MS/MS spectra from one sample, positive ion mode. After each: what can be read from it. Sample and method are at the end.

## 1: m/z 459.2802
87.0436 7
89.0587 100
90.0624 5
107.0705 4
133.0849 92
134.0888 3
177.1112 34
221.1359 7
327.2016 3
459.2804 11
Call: C20H42O11, [M+H]+: decaethylene glycol or an isomer (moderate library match). OCCOCCOCCOCCOCCOCCOCCOCCOCCOCCO. It comes off at 2.4 min.
Peak assignments: 459.2804 C20H43O11+ precursor; 327.2016 C14H31O8+; 177.1112 C8H17O4+; 133.0849 C6H13O3+; 107.0705 C4H11O3+; 89.0587 C4H9O2+; 87.0436 C4H7O2+

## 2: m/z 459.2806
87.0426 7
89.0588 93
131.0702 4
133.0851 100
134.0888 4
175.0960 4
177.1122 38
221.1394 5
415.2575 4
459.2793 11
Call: C20H42O11, [M+H]+: decaethylene glycol or an isomer (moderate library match). OCCOCCOCCOCCOCCOCCOCCOCCOCCOCCO. It comes off at 2.5 min.
Peak assignments: 459.2793 C20H43O11+ precursor; 177.1122 C8H17O4+; 175.0960 C8H15O4+; 133.0851 C6H13O3+; 131.0702 C6H11O3+; 89.0588 C4H9O2+

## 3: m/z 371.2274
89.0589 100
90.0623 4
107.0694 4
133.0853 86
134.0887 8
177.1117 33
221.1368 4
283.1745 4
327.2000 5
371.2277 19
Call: The ion is C16H35O9+. Likely class: Organooxygen compounds. It comes off at 2.5 min.
Peak assignments: 371.2277 C16H35O9+ precursor; 327.2000 C14H31O8+ loss of C2H4O; 177.1117 C8H17O4+; 133.0853 C6H13O3+; 107.0694 C4H11O3+; 89.0589 C4H9O2+

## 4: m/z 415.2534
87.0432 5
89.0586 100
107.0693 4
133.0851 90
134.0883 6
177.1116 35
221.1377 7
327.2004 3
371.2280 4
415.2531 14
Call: [M+H]+, C18H38O10, OCCOCCOCCOCCOCCOCCOCCOCCOCCO, Nonaethylene glycol [level 2]. (Organic oxygen compounds > Organooxygen compounds). It comes off at 2.5 min.
Peak assignments: 415.2531 C18H39O10+ precursor; 371.2280 C16H35O9+ loss of C2H4O; 327.2004 C14H31O8+ (*OCCOCCOCCOCCOCCOCCOCCO); 221.1377 C10H21O5+ (*CCOCCOCCOCCOCCO); 177.1116 C8H17O4+ (*CCOCCOCCOCCO); 133.0851 C6H13O3+ (*CCOCCOCCO); 107.0693 C4H11O3+ (*OCCOCCO); 89.0586 C4H9O2+ (*CCOCCO); 87.0432 C4H7O2+

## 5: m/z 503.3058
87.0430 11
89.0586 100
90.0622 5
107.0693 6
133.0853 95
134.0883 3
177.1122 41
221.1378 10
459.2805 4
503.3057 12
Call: C22H46O12, seen as [M+H]+. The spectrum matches undecaethylene glycol, OCCOCCOCCOCCOCCOCCOCCOCCOCCOCCOCCO (MSI level 2). (Organic oxygen compounds / Organooxygen compounds). It comes off at 2.5 min.
Peak assignments: 503.3057 C22H47O12+ precursor; 459.2805 C20H43O11+ loss of C2H4O; 221.1378 C10H21O5+ (*CCOCCOCCOCCOCCO); 177.1122 C8H17O4+ (*CCOCCOCCOCCO); 133.0853 C6H13O3+ (*CCOCCOCCO); 107.0693 C4H11O3+ (*OCCOCCO); 89.0586 C4H9O2+ (*CCOCCO); 87.0430 C4H7O2+

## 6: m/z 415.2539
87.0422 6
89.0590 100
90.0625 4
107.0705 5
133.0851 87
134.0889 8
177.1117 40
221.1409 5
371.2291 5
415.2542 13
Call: Putatively Nonaethylene glycol (C18H38O10, [M+H]+): OCCOCCOCCOCCOCCOCCOCCOCCOCCO. It comes off at 2.5 min.
Peak assignments: 415.2542 C18H39O10+ precursor; 177.1117 C8H17O4+ (*CCOCCOCCOCCO); 133.0851 C6H13O3+ (*CCOCCOCCO); 107.0705 C4H11O3+ (*OCCOCCO); 89.0590 C4H9O2+ (*CCOCCO)

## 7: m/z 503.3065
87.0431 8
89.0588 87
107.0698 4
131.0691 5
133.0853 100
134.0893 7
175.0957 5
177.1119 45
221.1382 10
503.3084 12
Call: Level 2: undecaethylene glycol | C22H46O12 | [M+H]+ | OCCOCCOCCOCCOCCOCCOCCOCCOCCOCCOCCO. Class: Organooxygen compounds. It comes off at 2.5 min.
Peak assignments: 503.3084 C22H47O12+ precursor; 221.1382 C10H21O5+ (*CCOCCOCCOCCOCCO); 177.1119 C8H17O4+ (*CCOCCOCCOCCO); 175.0957 C8H15O4+; 133.0853 C6H13O3+ (*CCOCCOCCO); 131.0691 C6H11O3+; 107.0698 C4H11O3+ (*OCCOCCO); 89.0588 C4H9O2+ (*CCOCCO); 87.0431 C4H7O2+

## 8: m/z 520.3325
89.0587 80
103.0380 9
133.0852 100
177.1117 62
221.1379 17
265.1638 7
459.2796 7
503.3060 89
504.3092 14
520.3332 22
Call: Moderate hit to undecaethylene glycol, OCCOCCOCCOCCOCCOCCOCCOCCOCCOCCOCCO; C22H46O12 as [M+NH4]+. The formula is firmer than the structure. Class: Organic oxygen compounds > Organooxygen compounds. It comes off at 2.6 min.
Peak assignments: 520.3332 C22H50NO12+ precursor; 503.3060 C22H47O12+ loss of NH3; 221.1379 C10H21O5+; 177.1117 C8H17O4+; 133.0852 C6H13O3+; 89.0587 C4H9O2+

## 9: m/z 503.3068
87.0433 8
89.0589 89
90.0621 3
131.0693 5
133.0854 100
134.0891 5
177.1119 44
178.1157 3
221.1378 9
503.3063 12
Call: Putatively undecaethylene glycol (C22H46O12, [M+H]+): OCCOCCOCCOCCOCCOCCOCCOCCOCCOCCOCCO. Class: Organooxygen compounds. Possibly an in-source product of scan 8. It comes off at 2.6 min.
Peak assignments: 503.3063 C22H47O12+ precursor; 221.1378 C10H21O5+ (*CCOCCOCCOCCOCCO); 177.1119 C8H17O4+ (*CCOCCOCCOCCO); 133.0854 C6H13O3+ (*CCOCCOCCO); 131.0693 C6H11O3+; 89.0589 C4H9O2+ (*CCOCCO); 87.0433 C4H7O2+

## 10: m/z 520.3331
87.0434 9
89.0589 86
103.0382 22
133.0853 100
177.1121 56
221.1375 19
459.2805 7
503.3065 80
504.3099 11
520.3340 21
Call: Level 3: C22H46O12 | [M+NH4]+ | undecaethylene glycol or isomer | OCCOCCOCCOCCOCCOCCOCCOCCOCCOCCOCCO. (Organic oxygen compounds > Organooxygen compounds). It comes off at 2.6 min.
Peak assignments: 520.3340 C22H50NO12+ precursor; 503.3065 C22H47O12+ loss of NH3; 221.1375 C10H21O5+; 177.1121 C8H17O4+; 133.0853 C6H13O3+; 89.0589 C4H9O2+; 87.0434 C4H7O2+

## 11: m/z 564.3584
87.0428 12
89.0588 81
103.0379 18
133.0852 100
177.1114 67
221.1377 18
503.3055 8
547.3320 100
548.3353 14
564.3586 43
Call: Formula C24H50O13, ion [M+NH4]+. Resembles dodecaethylene glycol (OCCOCCOCCOCCOCCOCCOCCOCCOCCOCCOCCOCCO) but not peak for peak; possibly an isomer. Belongs to Organic oxygen compounds / Organooxygen compounds. It comes off at 2.6 min.
Peak assignments: 564.3586 C24H54NO13+ precursor; 547.3320 C24H51O13+ loss of NH3; 503.3055 C22H47O12+ loss of C2H7NO; 221.1377 C10H21O5+; 177.1114 C8H17O4+; 133.0852 C6H13O3+; 89.0588 C4H9O2+; 87.0428 C4H7O2+

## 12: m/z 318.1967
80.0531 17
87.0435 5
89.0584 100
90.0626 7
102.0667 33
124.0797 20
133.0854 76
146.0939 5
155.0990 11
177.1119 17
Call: No annotation. It comes off at 2.7 min.

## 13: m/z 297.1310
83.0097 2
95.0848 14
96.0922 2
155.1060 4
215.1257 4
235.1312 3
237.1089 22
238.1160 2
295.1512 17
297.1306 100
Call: Likely formula C13H22O6 ([M+Na]+, ion C13H22NaO6+). Likely class: Carboxylic acids and derivatives. It comes off at 3.2 min.
Peak assignments: 297.1306 C13H22NaO6+ precursor; 237.1089 C11H18NaO4+ loss of C2H4O2; 215.1257 C9H20NaO4+ loss of C4H2O2; 155.1060 C9H15O2+; 95.0848 C7H11+; 83.0097 C2H4NaO2+
Candidates for C13H22O6 [M+Na]+, with the chance of each: 2,2-bis(acetyloxymethyl)pentyl acetate, CCCC(COC(C)=O)(COC(C)=O)COC(C)=O (0.24); CCCCC(OC(C)=O)C(COC(C)=O)OC(C)=O (in silico) (0.04); 4,7-diacetyloxyheptyl acetate, CC(=O)OCCCC(CCCOC(C)=O)OC(C)=O (0.04); (3,5-diacetyloxy-2,4-dimethylpentyl) acetate, CC(=O)OCC(C)C(OC(C)=O)C(C)COC(C)=O (0.03); none of these (0.65)

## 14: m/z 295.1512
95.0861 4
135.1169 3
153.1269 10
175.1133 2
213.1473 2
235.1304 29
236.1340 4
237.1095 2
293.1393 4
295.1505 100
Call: Likely formula C14H24O5 ([M+Na]+, ion C14H24NaO5+). It comes off at 3.3 min.
Peak assignments: 295.1505 C14H24NaO5+ precursor; 237.1095 C11H18NaO4+ loss of C3H6O; 235.1304 C12H20NaO3+ loss of C2H4O2; 213.1473 C12H21O3+ loss of C2H3NaO2; 153.1269 C10H17O+; 135.1169 C10H15+; 95.0861 C7H11+
Candidates for C14H24O5 [M+Na]+, with the chance of each: CC(=O)OC1CC(C(C)(C)O)C(OC(C)=O)CC1C (0.32); CC(=O)OCC(C)C1OCC(OC(C)=O)C(C)C1C (0.05); CCC1(C(C)C)OC(OC(C)=O)C(OC(C)=O)C1C (0.05); [(3R,4S)-2-acetyloxy-4,5,5-triethyloxolan-3-yl] acetate, CCC1C(OC(C)=O)C(OC(C)=O)OC1(CC)CC (0.04); none of these (0.54)

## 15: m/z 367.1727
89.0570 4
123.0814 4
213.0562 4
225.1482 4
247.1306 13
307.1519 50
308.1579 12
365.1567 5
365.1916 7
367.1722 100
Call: The ion is C17H28NaO7+. It comes off at 3.3 min.
Peak assignments: 367.1722 C17H28NaO7+ precursor; 247.1306 C13H20NaO3+; 225.1482 C13H21O3+

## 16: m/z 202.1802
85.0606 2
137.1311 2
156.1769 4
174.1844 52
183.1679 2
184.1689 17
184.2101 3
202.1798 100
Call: Likely formula C11H23NO2 ([M+H]+, ion C11H24NO2+). It comes off at 3.3 min.
Peak assignments: 202.1798 C11H24NO2+ precursor; 184.1689 C11H22NO+ loss of H2O; 174.1844 C10H24NO+ loss of CO
Candidates for C11H23NO2 [M+H]+, with the chance of each: CCCCCCCCN(C=O)CCO (in silico) (0.18); none of these (0.82)

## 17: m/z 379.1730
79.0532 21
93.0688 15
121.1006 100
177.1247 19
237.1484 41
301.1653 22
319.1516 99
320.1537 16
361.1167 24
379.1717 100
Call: Likely formula C18H28O7 ([M+Na]+, ion C18H28NaO7+). Likely class: Carboxylic acids and derivatives. It comes off at 3.4 min.
Peak assignments: 379.1717 C18H28NaO7+ precursor; 319.1516 C16H24NaO5+ loss of C2H4O2; 237.1484 C14H21O3+; 177.1247 C10H18NaO+; 121.1006 C9H13+; 93.0688 C7H9+; 79.0532 C6H7+

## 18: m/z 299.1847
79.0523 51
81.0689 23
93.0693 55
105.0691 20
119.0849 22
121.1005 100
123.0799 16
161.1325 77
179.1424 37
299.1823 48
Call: The ion is C16H27O5+. It comes off at 3.5 min.
Peak assignments: 299.1823 C16H27O5+ precursor; 179.1424 C12H19O+; 161.1325 C12H17+; 123.0799 C8H11O+; 121.1005 C9H13+; 119.0849 C9H11+; 105.0691 C8H9+; 93.0693 C7H9+; 81.0689 C6H9+
Candidates for C16H26O5 [M+H]+, with the chance of each: COC1OC(OC(C)=O)C23OCCC2C(C)CCC3C1C (0.14); CC(=O)OCCCC(=O)C1(C)CC(OC(C)=O)CC1(C)C (0.13); CC(=O)OCCCC12OC1(C)CC(OC(C)=O)CC2(C)C (0.03); none of these (0.70)

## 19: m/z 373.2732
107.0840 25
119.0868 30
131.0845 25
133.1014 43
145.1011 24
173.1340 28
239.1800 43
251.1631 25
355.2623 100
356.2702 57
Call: The ion is C24H37O3+. It comes off at 3.5 min.
Peak assignments: 356.2702 C24H36O2+•; 355.2623 C24H35O2+ loss of H2O; 251.1631 C15H23O3+; 145.1011 C11H13+; 133.1014 C10H13+; 131.0845 C10H11+

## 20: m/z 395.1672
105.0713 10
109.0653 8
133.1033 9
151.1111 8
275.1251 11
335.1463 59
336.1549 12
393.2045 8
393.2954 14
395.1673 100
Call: The ion is C18H28NaO8+. It comes off at 3.6 min.
Peak assignments: 395.1673 C18H28NaO8+ precursor; 336.1549 C18H24O6+•; 335.1463 C16H24NaO6+ loss of C2H4O2; 275.1251 C14H20NaO4+; 151.1111 C10H15O+; 109.0653 C7H9O+

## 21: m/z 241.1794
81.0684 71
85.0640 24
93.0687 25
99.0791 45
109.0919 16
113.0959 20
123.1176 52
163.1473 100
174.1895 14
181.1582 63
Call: The ion is C14H25O3+. May be an in-source fragment. It comes off at 3.9 min.
Peak assignments: 181.1582 C12H21O+ loss of C2H4O2; 163.1473 C12H19+ loss of C2H6O3; 113.0959 C7H13O+; 99.0791 C6H11O+; 93.0687 C7H9+; 85.0640 C5H9O+

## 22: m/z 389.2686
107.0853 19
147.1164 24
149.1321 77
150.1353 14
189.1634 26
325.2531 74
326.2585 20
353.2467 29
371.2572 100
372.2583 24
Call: Likely formula C24H36O4 ([M+H]+, ion C24H37O4+). Likely class: Steroids and steroid derivatives. It comes off at 3.9 min.
Peak assignments: 371.2572 C24H35O3+ loss of H2O; 353.2467 C24H33O2+ loss of 2 H2O; 189.1634 C14H21+; 149.1321 C11H17+; 147.1164 C11H15+; 107.0853 C8H11+
Candidates for C24H36O4 [M+H]+, with the chance of each: 3,12-Diketocholanic acid, CC(CCC(=O)O)C1CCC2C3CCC4CC(=O)CCC4(C)C3CC(=O)C12C (0.31); none of these (0.69)

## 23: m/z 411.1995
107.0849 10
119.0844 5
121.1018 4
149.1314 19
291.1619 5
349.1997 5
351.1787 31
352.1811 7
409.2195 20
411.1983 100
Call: Likely formula C19H32O8 ([M+Na]+, ion C19H32NaO8+). It comes off at 3.9 min.
Peak assignments: 411.1983 C19H32NaO8+ precursor; 351.1787 C19H27O6+ loss of H5NaO2; 149.1314 C11H17+; 119.0844 C9H11+; 107.0849 C8H11+

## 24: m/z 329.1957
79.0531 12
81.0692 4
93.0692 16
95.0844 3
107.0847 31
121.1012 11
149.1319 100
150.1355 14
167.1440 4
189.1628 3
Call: Likely formula C17H28O6 ([M+H]+, ion C17H29O6+). Likely class: Carboxylic acids and derivatives. It comes off at 4.0 min.
Peak assignments: 149.1319 C11H17+; 121.1012 C9H13+; 107.0847 C8H11+; 93.0692 C7H9+; 81.0692 C6H9+; 79.0531 C6H7+

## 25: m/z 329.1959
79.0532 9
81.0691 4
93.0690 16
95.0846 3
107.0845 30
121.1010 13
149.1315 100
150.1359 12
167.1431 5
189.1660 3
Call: Likely formula C17H28O6 ([M+H]+, ion C17H29O6+). Likely class: Carboxylic acids and derivatives. It comes off at 4.0 min.
Peak assignments: 167.1431 C11H19O+; 149.1315 C11H17+; 121.1010 C9H13+; 107.0845 C8H11+; 93.0690 C7H9+; 81.0691 C6H9+; 79.0532 C6H7+

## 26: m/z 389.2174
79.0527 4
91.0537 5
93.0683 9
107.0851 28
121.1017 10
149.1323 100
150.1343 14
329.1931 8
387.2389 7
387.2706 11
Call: Likely formula C19H32O8 ([M+H]+, ion C19H33O8+). Likely class: Carboxylic acids and derivatives. Another ion of the same compound would help confirm this. It comes off at 4.0 min.
Peak assignments: 149.1323 C11H17+; 121.1017 C9H13+; 107.0851 C8H11+; 91.0537 C7H7+

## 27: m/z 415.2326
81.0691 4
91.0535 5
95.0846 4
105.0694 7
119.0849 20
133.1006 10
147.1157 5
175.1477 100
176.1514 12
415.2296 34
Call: Likely formula C21H34O8 ([M+H]+, ion C21H35O8+). It comes off at 4.1 min.
Peak assignments: 415.2296 C21H35O8+ precursor; 175.1477 C13H19+; 147.1157 C11H15+; 133.1006 C10H13+; 119.0849 C9H11+; 105.0694 C8H9+; 91.0535 C7H7+
Candidates for C21H34O8 [M+H]+, with the chance of each: CC(=O)OC(C)C=CC1=C(C)CC(OC2OC(CO)C(O)C(O)C2O)CC1(C)C (in silico) (0.11); none of these (0.89)

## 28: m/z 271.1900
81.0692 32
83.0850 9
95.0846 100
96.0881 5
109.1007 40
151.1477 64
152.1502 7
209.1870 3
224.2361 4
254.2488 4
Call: Likely formula C15H26O4 ([M+H]+, ion C15H27O4+). It comes off at 4.3 min.
Peak assignments: 151.1477 C11H19+; 109.1007 C8H13+; 95.0846 C7H11+; 83.0850 C6H11+; 81.0692 C6H9+
Candidates for C15H26O4 [M+H]+, with the chance of each: [(Z)-2-acetyloxyundec-5-enyl] acetate, CCCCCC=CCCC(COC(C)=O)OC(C)=O (0.08); CC(=O)OCCC1C(C)(C)CCCC1(C)OC(C)=O (0.04); CCCCCC=CCC(CCOC(C)=O)OC(C)=O (in silico) (0.03); none of these (0.85)

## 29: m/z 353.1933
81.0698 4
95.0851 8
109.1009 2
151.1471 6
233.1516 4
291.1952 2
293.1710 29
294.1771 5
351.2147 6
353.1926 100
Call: Likely formula C17H30O6 ([M+Na]+, ion C17H30NaO6+). It comes off at 4.3 min.
Peak assignments: 353.1926 C17H30NaO6+ precursor; 293.1710 C15H26NaO4+ loss of C2H4O2; 151.1471 C11H19+; 109.1009 C8H13+; 95.0851 C7H11+; 81.0698 C6H9+
Candidates for C17H30O6 [M+Na]+, with the chance of each: (3,7-diacetyloxy-2,8-dimethylnonan-5-yl) acetate, CC(=O)OC(CC(OC(C)=O)C(C)C)CC(OC(C)=O)C(C)C (0.11); 2,2-bis(acetyloxymethyl)nonyl acetate, CCCCCCCC(COC(C)=O)(COC(C)=O)COC(C)=O (0.11); none of these (0.78)

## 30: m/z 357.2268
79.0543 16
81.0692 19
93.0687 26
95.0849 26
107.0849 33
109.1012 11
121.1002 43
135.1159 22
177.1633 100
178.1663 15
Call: Likely formula C19H32O6 ([M+H]+, ion C19H33O6+). It comes off at 4.5 min.
Peak assignments: 177.1633 C13H21+; 135.1159 C10H15+; 121.1002 C9H13+; 109.1012 C8H13+; 107.0849 C8H11+; 95.0849 C7H11+; 93.0687 C7H9+; 81.0692 C6H9+; 79.0543 C6H7+

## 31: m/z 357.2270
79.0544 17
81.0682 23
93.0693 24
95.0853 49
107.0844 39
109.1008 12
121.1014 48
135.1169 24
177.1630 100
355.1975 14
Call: Likely formula C19H32O6 ([M+H]+, ion C19H33O6+). It comes off at 4.5 min.
Peak assignments: 177.1630 C13H21+; 135.1169 C10H15+; 121.1014 C9H13+; 109.1008 C8H13+; 107.0844 C8H11+; 95.0853 C7H11+; 93.0693 C7H9+; 79.0544 C6H7+

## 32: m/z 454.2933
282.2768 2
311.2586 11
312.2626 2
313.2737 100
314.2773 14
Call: [M+H]+ of LPE 16:0, C21H44NO7P (rule-based lipid annotation). It comes off at 4.6 min.
Peak assignments: 313.2737 C19H37O3+

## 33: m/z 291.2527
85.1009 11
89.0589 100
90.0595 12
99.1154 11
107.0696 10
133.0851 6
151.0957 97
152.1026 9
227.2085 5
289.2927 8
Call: Likely formula C16H34O4 ([M+H]+, ion C16H35O4+). Likely class: Organooxygen compounds. It comes off at 4.6 min.
Peak assignments: 151.0957 C6H15O4+; 107.0696 C4H11O3+; 85.1009 C6H13+
Candidates for C16H34O4 [M+H]+, with the chance of each: 2-[2-(2-decoxyethoxy)ethoxy]ethanol, CCCCCCCCCCOCCOCCOCCO (0.30); 2-[2-[2-(8-methylnonoxy)ethoxy]ethoxy]ethanol, CC(C)CCCCCCCOCCOCCOCCO (0.16); 2-[2-[2-(7-methylnonoxy)ethoxy]ethoxy]ethanol, CCC(C)CCCCCCOCCOCCOCCO (0.06); 2-[2-[2-(3-methylnonoxy)ethoxy]ethoxy]ethanol, CCCCCCC(C)CCOCCOCCOCCO (0.06); none of these (0.42)

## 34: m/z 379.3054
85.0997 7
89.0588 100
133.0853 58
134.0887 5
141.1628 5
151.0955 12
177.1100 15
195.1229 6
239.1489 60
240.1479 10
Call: Likely formula C20H42O6 ([M+H]+, ion C20H43O6+). Likely class: Organooxygen compounds. It comes off at 4.6 min.
Peak assignments: 239.1489 C10H23O6+; 195.1229 C8H19O5+; 151.0955 C6H15O4+; 141.1628 C10H21+; 133.0853 C6H13O3+; 89.0588 C4H9O2+
Candidates for C20H42O6 [M+H]+, with the chance of each: 2-[2-[2-[2-(2-decoxyethoxy)ethoxy]ethoxy]ethoxy]ethanol, CCCCCCCCCCOCCOCCOCCOCCOCCO (0.43); CCCCCCCCC(C)OCCOCCOCCOCCOCCO (0.17); CCCCCCC(C)CCOCCOCCOCCOCCOCCO (0.04); none of these (0.36)

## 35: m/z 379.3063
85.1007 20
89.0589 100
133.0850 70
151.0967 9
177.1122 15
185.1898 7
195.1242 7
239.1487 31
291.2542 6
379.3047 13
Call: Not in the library, but it fragments like Laureth-5 (CCCCCCCCCCCCOCCOCCOCCOCCOCCO) offset by -28.0313 = -C2H4. That gives C20H42O6 ([M+H]+). Treat the relationship as a lead only. It comes off at 4.7 min.
Peak assignments: 379.3047 C20H43O6+ precursor; 239.1487 C10H23O6+; 177.1122 C8H17O4+; 151.0967 C6H15O4+; 133.0850 C6H13O3+; 89.0589 C4H9O2+; 85.1007 C6H13+

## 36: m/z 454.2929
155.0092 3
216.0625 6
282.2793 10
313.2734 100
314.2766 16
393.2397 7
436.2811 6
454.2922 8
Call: Level 3: LPE 16:0 | C21H44NO7P | [M+H]+. It comes off at 4.7 min.
Peak assignments: 454.2922 C21H45NO7P+ precursor; 436.2811 C21H43NO6P+ loss of H2O; 393.2397 C19H38O6P+ loss of C2H7NO; 313.2734 C19H37O3+; 282.2793 C18H36NO+; 216.0625 C5H15NO6P+

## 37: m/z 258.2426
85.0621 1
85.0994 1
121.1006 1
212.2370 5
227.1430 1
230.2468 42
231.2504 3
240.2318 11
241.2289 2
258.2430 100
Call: Likely formula C15H31NO2 ([M+H]+, ion C15H32NO2+). It comes off at 4.7 min.
Peak assignments: 258.2430 C15H32NO2+ precursor; 240.2318 C15H30NO+ loss of H2O; 230.2468 C14H32NO+ loss of CO; 212.2370 C14H30N+ loss of CH2O2

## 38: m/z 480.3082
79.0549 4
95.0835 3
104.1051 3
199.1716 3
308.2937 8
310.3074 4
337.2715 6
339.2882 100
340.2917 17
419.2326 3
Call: Level 3: LPE 18:1 | C23H46NO7P | [M+H]+. It comes off at 4.8 min.
Peak assignments: 339.2882 C21H39O3+; 337.2715 C21H37O3+; 308.2937 C20H38NO+; 79.0549 C6H7+

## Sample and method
Sample origin: Homo sapiens
MS platform: maXis
Extract: 90% ethanol
Method: RP C18 LC-MS/MS positive, maXis qTOF
Material: feces (swab extract)
Project: AMG 500 antibiotics 09222016
Keywords: Fecal, American Gut, antibiotic
